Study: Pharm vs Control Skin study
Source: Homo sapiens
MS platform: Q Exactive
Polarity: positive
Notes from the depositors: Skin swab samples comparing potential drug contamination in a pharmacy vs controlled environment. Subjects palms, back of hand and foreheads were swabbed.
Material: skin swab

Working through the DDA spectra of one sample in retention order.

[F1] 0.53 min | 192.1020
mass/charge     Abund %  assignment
    70.0659           2    C4H8N+
    97.0653           2 C6H9O+ loss of C5H5NO
    99.0440           9 C5H7O2+ loss of C6H7N
   111.0809           3 C7H11O+ loss of C4H3NO
   129.0549           3
   139.0755           8 C8H11O2+ loss of C3H3N
   146.0965           3 C10H12N+ loss of CH2O2
   148.0752           3 C9H10NO+ loss of C2H4O
   149.0836          31 C9H11NO+•
   150.0662           3
   157.0858          14
   174.0917           3 C11H12NO+ loss of H2O
   177.0788           2
   192.1020         100 C11H14NO2+ (precursor)
What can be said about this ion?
The ion is C11H14NO2+.

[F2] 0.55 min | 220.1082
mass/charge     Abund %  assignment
    82.0653          22    C5H8N+
    90.0551           7  C3H8NO2+
    94.0653          21    C6H8N+
    95.0605          72   C5H7N2+
   121.0650           8 C8H9O+ loss of C3H5N3O
   125.0598           8 C7H9O2+ loss of C4H5N3
   132.0806          12 C9H10N+ loss of C2H4N2O2
   139.0757          10 C8H11O2+ loss of C3H3N3
   143.0706          10
   149.0603           9 C9H9O2+ loss of C2H5N3
   167.0703          12
   176.1184         100 C10H14N3+ loss of CO2
   185.0812          30
   203.0923           5
What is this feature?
Ion C11H14N3O2+, likely [M+H]+ of C11H13N3O2; structure open.

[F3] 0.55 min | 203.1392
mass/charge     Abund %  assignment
    61.0402          29
    86.0965          53   C5H12N+
    96.0445          31   C5H6NO+
    97.0649          36    C6H9O+
   109.0648         100 C7H9O+ loss of C2H10N2O2
   113.0962          25 C7H13O+ loss of C2H6N2O2
   121.0649          38 C8H9O+ loss of CH10N2O2
   125.0598          57 C7H9O2+ loss of C2H10N2O
   127.0756          30 C7H11O2+ loss of C2H8N2O
   132.1021          56 C6H14NO2+ loss of C3H5NO
   139.0757          43 C8H11O2+ loss of CH8N2O
   149.0593          31
   155.1068          38
   167.0705          37
Which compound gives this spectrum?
Ion C9H19N2O3+, likely [M+H]+ of C9H18N2O3; structure open.

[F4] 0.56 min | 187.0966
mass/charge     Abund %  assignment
    79.0546           6     C6H7+
    81.0701          80     C6H9+
    95.0857          23 C7H11+ loss of C2H4O4
    97.0650          11 C6H9O+ loss of C3H6O3
    99.0441           8 C5H7O2+ loss of C4H8O2
    99.0806          33 C6H11O+ loss of C3H4O3
   105.0699           6 C8H9+ loss of CH6O4
   109.0649          44 C7H9O+ loss of C2H6O3
   111.0440           8 C6H7O2+ loss of C3H8O2
   123.0805          42 C8H11O+ loss of CH2O2 + H2O
   127.0755          35 C7H11O2+ loss of C2H4O2
   141.0911         100 C8H13O2+ loss of CH2O2
   151.0755          15 C9H11O2+ loss of 2 H2O
   169.0859          23 C9H13O3+ loss of H2O
Which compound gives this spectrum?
The ion is C9H15O4+.

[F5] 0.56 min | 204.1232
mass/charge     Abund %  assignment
    60.0449          12
    77.8716           7
    81.0701          38     C6H9+
    86.0602          10
    99.0806          12   C6H11O+
   109.0648          39 C7H9O+ loss of C2H9NO3
   110.0685           7
   114.0551           8
   123.0807          20 C8H11O+ loss of CH7NO3
   127.0756          22 C7H11O2+ loss of C2H7NO2
   141.0911         100 C8H13O2+ loss of CH5NO2
   151.0753          15 C9H11O2+ loss of 2 H2O + NH3
   169.0861          71 C9H13O3+ loss of H2O + NH3
   187.0969          34 C9H15O4+ loss of NH3
What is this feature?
The ion is C9H18NO4+.
